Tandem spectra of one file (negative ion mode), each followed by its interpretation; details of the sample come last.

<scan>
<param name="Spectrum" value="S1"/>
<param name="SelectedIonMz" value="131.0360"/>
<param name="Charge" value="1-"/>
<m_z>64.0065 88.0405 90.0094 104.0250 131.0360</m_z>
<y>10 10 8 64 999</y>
<annotation>"C3N2-•" "" "C4N3- (C2H3N lost)" "" "precursor"</annotation>
</scan>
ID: The ion is C6H3N4-. Energy setting: 30.

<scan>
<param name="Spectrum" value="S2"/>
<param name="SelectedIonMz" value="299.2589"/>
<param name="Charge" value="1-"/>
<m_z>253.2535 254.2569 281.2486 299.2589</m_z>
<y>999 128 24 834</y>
<annotation>"C17H33O- (CH2O2 lost)" "" "" "precursor"</annotation>
</scan>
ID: The ion is C18H35O3-. Energy setting: 30.

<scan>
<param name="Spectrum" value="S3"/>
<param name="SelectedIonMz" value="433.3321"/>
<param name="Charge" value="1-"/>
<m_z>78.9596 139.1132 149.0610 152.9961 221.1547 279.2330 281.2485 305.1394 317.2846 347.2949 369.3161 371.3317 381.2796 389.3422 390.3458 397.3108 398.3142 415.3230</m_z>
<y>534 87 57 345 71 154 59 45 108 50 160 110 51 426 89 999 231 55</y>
<annotation>"" "C9H15O-" "C9H9O2-" "" "C14H21O2-" "C18H31O2-" "C18H33O2-" "" "C22H37O-" "C23H39O2- (C4H6O2 lost)" "C26H41O- (CH2O2 + H2O lost)" "C26H43O- (CH2O3 lost)" "C26H37O2- (CH8O2 lost)" "C26H45O2- (CO2 lost)" "" "C27H41O2- (2 H2O lost)" "" ""</annotation>
</scan>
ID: The ion is C27H45O4-. Energy setting: 50.

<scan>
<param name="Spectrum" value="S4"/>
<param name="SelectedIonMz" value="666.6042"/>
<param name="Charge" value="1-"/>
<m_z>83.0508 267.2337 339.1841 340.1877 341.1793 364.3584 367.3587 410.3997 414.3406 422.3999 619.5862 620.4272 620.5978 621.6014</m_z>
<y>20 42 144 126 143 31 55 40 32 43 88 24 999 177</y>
<annotation>"" "" "" "" "" "" "C24H47O2-" "" "" "C27H52NO2-" "" "" "C40H78NO3- (CH2O2 lost)" ""</annotation>
</scan>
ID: The ion is C41H80NO5-. Energy setting: 20.

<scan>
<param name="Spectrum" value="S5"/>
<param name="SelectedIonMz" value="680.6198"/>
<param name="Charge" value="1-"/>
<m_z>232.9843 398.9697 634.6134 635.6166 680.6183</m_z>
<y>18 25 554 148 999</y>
<annotation>"" "" "C41H80NO3- (CH2O2 lost)" "" "precursor"</annotation>
</scan>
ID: The ion is C42H82NO5-. Energy setting: 10.

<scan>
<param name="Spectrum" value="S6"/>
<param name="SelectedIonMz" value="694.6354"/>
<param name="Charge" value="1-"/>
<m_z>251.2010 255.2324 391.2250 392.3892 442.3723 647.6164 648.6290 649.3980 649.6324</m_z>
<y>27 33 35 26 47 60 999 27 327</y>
<annotation>"" "" "" "" "" "" "C42H82NO3- (CH2O2 lost)" "" ""</annotation>
</scan>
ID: The ion is C43H84NO5-. Energy setting: 20.

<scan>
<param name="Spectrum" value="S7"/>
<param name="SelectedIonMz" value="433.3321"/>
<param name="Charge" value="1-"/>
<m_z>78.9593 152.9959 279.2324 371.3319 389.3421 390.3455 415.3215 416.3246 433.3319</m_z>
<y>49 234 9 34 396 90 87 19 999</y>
<annotation>"" "" "" "C26H43O- (CH2O3 lost)" "C26H45O2- (CO2 lost)" "" "C27H43O3- (H2O lost)" "" "precursor"</annotation>
</scan>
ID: Likely formula C27H46O4 ([M-H]-, ion C27H45O4-). Energy setting: 30.

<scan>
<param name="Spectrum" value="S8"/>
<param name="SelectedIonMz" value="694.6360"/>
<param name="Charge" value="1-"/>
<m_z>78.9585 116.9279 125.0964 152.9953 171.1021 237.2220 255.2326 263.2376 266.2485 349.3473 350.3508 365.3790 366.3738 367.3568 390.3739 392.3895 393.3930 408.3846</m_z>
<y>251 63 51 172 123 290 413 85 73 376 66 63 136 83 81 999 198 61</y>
<annotation>"" "" "C8H13O-" "" "C9H15O3-" "C16H29O-" "C16H31O2-" "C18H31O-" "C17H32NO-" "C24H45O-" "" "C25H49O-" "C24H48NO-" "C24H47O2-" "C26H48NO-" "C26H50NO-" "" "C26H50NO2-"</annotation>
</scan>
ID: The ion is C43H84NO5-. Energy setting: 50.

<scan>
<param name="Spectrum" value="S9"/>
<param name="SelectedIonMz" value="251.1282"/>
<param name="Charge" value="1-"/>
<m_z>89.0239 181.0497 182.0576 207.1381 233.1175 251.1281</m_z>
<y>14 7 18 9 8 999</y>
<annotation>"C3H5O3-" "C9H9O4- (C5H10 lost)" "C9H10O4-•" "C13H19O2- (CO2 lost)" "C14H17O3- (H2O lost)" "precursor"</annotation>
</scan>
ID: The ion is C14H19O4-. Energy setting: 10.

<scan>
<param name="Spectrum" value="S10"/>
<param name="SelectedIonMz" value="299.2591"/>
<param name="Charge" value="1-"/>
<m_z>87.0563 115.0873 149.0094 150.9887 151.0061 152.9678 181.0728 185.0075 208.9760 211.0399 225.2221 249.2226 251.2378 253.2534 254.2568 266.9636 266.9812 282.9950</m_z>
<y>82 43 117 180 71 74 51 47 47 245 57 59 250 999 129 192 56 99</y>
<annotation>"" "" "" "" "" "" "" "" "" "" "C15H29O- (C3H6O2 lost)" "C17H29O- (CH6O2 lost)" "C17H31O- (CH4O2 lost)" "C17H33O- (CH2O2 lost)" "" "" "" ""</annotation>
</scan>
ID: The ion is C18H35O3-. Energy setting: 50.

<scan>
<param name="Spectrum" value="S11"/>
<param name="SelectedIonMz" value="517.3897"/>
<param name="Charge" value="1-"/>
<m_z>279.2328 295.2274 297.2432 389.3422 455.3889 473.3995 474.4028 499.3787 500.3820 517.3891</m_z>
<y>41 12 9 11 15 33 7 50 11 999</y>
<annotation>"C18H31O2-" "C18H31O3-" "C18H33O3-" "C26H45O2-" "C31H51O2- (CH2O3 lost)" "C31H53O3- (CO2 lost)" "" "C32H51O4- (H2O lost)" "" "precursor"</annotation>
</scan>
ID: Likely formula C32H54O5 ([M-H]-, ion C32H53O5-). Energy setting: 25.

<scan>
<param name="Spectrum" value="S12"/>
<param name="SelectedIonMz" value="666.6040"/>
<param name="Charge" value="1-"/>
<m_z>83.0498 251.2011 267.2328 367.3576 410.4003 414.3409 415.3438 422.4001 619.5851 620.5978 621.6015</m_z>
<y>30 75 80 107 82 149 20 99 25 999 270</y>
<annotation>"" "C16H27O2-" "C17H31O2-" "C24H47O2-" "C26H52NO2-" "" "" "C27H52NO2-" "" "C40H78NO3- (CH2O2 lost)" ""</annotation>
</scan>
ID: The ion is C41H80NO5-. Energy setting: 20.

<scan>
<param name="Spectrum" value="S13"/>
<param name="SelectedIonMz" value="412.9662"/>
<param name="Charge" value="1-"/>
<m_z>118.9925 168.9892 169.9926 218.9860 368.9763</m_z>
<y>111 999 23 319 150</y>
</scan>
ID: [M-H]- of Perfluorooctanoic acid (C8HF15O2); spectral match. O=C(O)C(F)(F)C(F)(F)C(F)(F)C(F)(F)C(F)(F)C(F)(F)C(F)(F)F. Energy setting: 25.

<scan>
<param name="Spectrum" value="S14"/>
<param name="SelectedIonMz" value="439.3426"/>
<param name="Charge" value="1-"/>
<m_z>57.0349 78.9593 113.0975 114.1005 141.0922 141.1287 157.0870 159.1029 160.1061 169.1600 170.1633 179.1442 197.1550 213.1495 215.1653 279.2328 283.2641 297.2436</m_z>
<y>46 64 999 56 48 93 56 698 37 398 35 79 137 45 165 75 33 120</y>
<annotation>"C3H5O-" "" "C7H13O-" "" "C8H13O2-" "C9H17O-" "C8H13O3-" "C8H15O3-" "" "C11H21O-" "" "C12H19O-" "C12H21O2-" "C12H21O3-" "C12H23O3-" "C18H31O2-" "" "C18H33O3-"</annotation>
</scan>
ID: The ion is C26H47O5-. Energy setting: 50.

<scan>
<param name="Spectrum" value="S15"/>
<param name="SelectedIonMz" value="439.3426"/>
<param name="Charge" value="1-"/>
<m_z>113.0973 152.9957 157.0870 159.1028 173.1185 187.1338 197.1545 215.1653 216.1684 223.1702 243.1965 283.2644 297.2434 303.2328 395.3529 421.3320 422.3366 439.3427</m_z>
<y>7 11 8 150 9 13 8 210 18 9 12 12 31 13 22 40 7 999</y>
<annotation>"" "" "" "C8H15O3-" "C9H17O3-" "C10H19O3-" "" "C12H23O3-" "" "C14H23O2-" "C14H27O3-" "C18H35O2-" "C18H33O3-" "" "C25H47O3- (CO2 lost)" "C26H45O4- (H2O lost)" "" "precursor"</annotation>
</scan>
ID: Likely formula C26H48O5 ([M-H]-, ion C26H47O5-). Energy setting: 25.
Ranked candidates for C26H48O5 [M-H]-: 3-(3-hydroxytetradec-2-enoyloxy)dodecanoic acid, CCCCCCCCCCCC(O)=CC(=O)OC(CCCCCCCCC)CC(=O)O, p=8%; CCCCCCC(O)CC=CCCCCCCCC(=O)OCCCCCCCC(=O)O (in silico), p=8%; not listed, p=84%

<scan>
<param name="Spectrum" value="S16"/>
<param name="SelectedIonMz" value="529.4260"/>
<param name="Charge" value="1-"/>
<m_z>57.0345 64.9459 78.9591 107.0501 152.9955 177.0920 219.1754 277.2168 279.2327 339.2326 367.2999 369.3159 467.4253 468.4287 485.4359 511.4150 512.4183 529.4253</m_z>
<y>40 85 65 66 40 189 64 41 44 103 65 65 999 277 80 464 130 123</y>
<annotation>"" "" "" "C7H7O-" "" "C11H13O2-" "C15H23O-" "C18H29O2-" "C18H31O2-" "" "C26H39O-" "C26H41O-" "C33H55O- (CH2O3 lost)" "" "C33H57O2- (CO2 lost)" "C34H55O3- (H2O lost)" "" "precursor"</annotation>
</scan>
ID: Likely formula C34H58O4 ([M-H]-, ion C34H57O4-). Energy setting: 50.

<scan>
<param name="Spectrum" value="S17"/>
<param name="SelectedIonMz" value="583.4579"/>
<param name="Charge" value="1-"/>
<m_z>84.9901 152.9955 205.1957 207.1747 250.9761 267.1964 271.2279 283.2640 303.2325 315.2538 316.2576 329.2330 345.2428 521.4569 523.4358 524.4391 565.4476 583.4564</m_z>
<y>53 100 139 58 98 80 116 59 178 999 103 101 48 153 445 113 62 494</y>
<annotation>"" "" "C15H25-" "C14H23O-" "" "C16H27O3-" "C16H31O3-" "C18H35O2-" "C20H31O2-" "C18H35O4-" "" "C18H33O5-" "" "C33H61O4- (CH2O3 lost)" "C32H59O5- (C2H4O2 lost)" "" "C34H61O6- (H2O lost)" "precursor"</annotation>
</scan>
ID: The ion is C34H63O7-. Energy setting: 30.

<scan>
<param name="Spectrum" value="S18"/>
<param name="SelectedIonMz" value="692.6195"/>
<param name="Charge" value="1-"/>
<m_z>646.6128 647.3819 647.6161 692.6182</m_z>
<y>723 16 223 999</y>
<annotation>"C42H80NO3- (CH2O2 lost)" "" "" "precursor"</annotation>
</scan>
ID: The ion is C43H82NO5-. Energy setting: 10.

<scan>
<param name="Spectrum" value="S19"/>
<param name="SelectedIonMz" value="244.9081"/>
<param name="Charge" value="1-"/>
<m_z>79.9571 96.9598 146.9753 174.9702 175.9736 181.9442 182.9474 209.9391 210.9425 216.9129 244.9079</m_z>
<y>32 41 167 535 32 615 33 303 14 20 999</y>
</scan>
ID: Likely formula C8HCl3N2O ([M-H]-, ion C8Cl3N2O-). Energy setting: 50.
Ranked candidates for C8HCl3N2O [M-H]-: N#Cc1c(O)c(Cl)c(Cl)c(C#N)c1Cl, p=51%; 3,4,6-trichloro-5-hydroxybenzene-1,2-dicarbonitrile, N#Cc1c(Cl)c(O)c(Cl)c(Cl)c1C#N, p=8%; N#Cc1c(O)c(Cl)c(C#N)c(Cl)c1Cl (in silico), p=4%; not listed, p=37%

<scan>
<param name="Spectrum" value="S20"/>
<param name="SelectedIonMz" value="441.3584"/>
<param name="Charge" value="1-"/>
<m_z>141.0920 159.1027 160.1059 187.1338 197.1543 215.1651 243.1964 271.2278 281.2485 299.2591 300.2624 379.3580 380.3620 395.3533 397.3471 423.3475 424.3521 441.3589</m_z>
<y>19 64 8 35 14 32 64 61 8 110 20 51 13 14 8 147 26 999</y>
<annotation>"C8H13O2-" "C8H15O3-" "" "C10H19O3-" "C12H21O2-" "C12H23O3-" "C14H27O3-" "C16H31O3-" "C18H33O2-" "C18H35O3-" "" "C25H47O2- (CH2O3 lost)" "" "C25H47O3- (CH2O2 lost)" "" "C26H47O4- (H2O lost)" "" "precursor"</annotation>
</scan>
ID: The ion is C26H49O5-. Energy setting: 30.

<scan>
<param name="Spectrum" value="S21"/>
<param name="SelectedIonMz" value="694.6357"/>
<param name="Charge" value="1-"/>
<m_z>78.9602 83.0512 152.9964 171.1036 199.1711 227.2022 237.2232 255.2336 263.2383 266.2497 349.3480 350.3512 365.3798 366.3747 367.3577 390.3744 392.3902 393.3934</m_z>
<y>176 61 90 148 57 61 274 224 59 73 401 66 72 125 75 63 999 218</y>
<annotation>"" "" "" "" "" "C14H27O2-" "" "C16H31O2-" "C18H31O-" "" "C24H45O-" "" "C25H49O-" "C24H48NO-" "C24H47O2-" "C26H48NO-" "C26H50NO-" ""</annotation>
</scan>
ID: The ion is C43H84NO5-. Energy setting: 50.

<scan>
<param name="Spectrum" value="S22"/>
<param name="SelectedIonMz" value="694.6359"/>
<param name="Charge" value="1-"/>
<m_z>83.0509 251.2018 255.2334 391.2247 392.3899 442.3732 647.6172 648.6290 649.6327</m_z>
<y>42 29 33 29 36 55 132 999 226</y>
<annotation>"C5H7O-" "" "" "" "" "" "" "C42H82NO3- (CH2O2 lost)" ""</annotation>
</scan>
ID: The ion is C43H84NO5-. Class: Sphingolipids. Energy setting: 20.

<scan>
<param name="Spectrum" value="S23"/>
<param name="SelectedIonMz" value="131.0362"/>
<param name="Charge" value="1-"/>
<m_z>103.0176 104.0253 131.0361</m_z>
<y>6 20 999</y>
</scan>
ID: The ion is C6H3N4-. Energy setting: 25.

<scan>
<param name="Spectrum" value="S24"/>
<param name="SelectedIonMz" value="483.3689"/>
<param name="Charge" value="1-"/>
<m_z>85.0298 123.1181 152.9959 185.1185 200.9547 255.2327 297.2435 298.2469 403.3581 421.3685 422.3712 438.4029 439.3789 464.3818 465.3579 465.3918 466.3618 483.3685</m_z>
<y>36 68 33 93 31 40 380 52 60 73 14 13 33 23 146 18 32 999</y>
<annotation>"C4H5O2-" "C9H15-" "" "C10H17O3-" "" "C16H31O2-" "C18H33O3-" "" "C27H47O2- (CH4O4 lost)" "C27H49O3- (CH2O3 lost)" "" "" "C27H51O4- (CO2 lost)" "" "C28H49O5- (H2O lost)" "" "" "precursor"</annotation>
</scan>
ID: The ion is C28H51O6-. Energy setting: 30.

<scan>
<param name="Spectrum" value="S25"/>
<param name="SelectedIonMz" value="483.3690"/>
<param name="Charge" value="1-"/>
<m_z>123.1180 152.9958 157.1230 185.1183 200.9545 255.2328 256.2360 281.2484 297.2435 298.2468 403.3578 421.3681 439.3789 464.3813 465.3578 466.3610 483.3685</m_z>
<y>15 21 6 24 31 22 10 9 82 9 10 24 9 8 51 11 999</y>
<annotation>"C9H15-" "" "C9H17O2-" "C10H17O3-" "" "C16H31O2-" "" "C18H33O2-" "C18H33O3-" "" "C27H47O2- (CH4O4 lost)" "C27H49O3- (CH2O3 lost)" "C27H51O4- (CO2 lost)" "" "C28H49O5- (H2O lost)" "" "precursor"</annotation>
</scan>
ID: Likely formula C28H52O6 ([M-H]-, ion C28H51O6-). Energy setting: 25.

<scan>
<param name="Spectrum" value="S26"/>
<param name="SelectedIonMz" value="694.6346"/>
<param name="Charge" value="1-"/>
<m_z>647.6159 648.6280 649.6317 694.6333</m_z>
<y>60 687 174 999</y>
<annotation>"" "C42H82NO3- (CH2O2 lost)" "" "precursor"</annotation>
</scan>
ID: The ion is C43H84NO5-. Energy setting: 10.

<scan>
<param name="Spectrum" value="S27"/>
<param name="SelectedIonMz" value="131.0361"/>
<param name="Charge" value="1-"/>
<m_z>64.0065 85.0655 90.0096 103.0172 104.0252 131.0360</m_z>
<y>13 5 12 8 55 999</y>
<annotation>"C3N2-•" "" "C4N3- (C2H3N lost)" "" "" "precursor"</annotation>
</scan>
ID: The ion is C6H3N4-. Energy setting: 30.

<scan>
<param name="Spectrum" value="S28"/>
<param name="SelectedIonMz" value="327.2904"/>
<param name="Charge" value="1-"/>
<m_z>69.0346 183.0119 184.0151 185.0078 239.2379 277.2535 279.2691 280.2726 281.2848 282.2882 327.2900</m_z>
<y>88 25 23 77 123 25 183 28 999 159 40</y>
<annotation>"C4H5O-" "" "" "" "C16H31O- (C4H8O2 lost)" "" "C19H35O- (CH4O2 lost)" "" "C19H37O- (CH2O2 lost)" "" "precursor"</annotation>
</scan>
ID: The ion is C20H39O3-. Energy setting: 50.

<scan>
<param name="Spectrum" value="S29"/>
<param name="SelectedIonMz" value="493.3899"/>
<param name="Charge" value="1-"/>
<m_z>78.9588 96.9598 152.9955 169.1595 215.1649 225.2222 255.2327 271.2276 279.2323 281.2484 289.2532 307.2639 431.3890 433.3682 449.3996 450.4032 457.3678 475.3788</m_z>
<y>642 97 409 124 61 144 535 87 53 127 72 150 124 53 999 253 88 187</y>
<annotation>"" "" "" "C11H21O-" "C12H23O3-" "C15H29O-" "C16H31O2-" "C16H31O3-" "C18H31O2-" "C18H33O2-" "C20H33O-" "C20H35O2-" "C29H51O2- (CH2O3 lost)" "C28H49O3- (C2H4O2 lost)" "C29H53O3- (CO2 lost)" "" "C30H49O3- (2 H2O lost)" "C30H51O4- (H2O lost)"</annotation>
</scan>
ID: Likely formula C30H54O5 ([M-H]-, ion C30H53O5-). Energy setting: 50.

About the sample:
Organism listed for the study: Homo sapiens
Data set: Recurrent unidentified spectra of human plasma (consensus spectra)
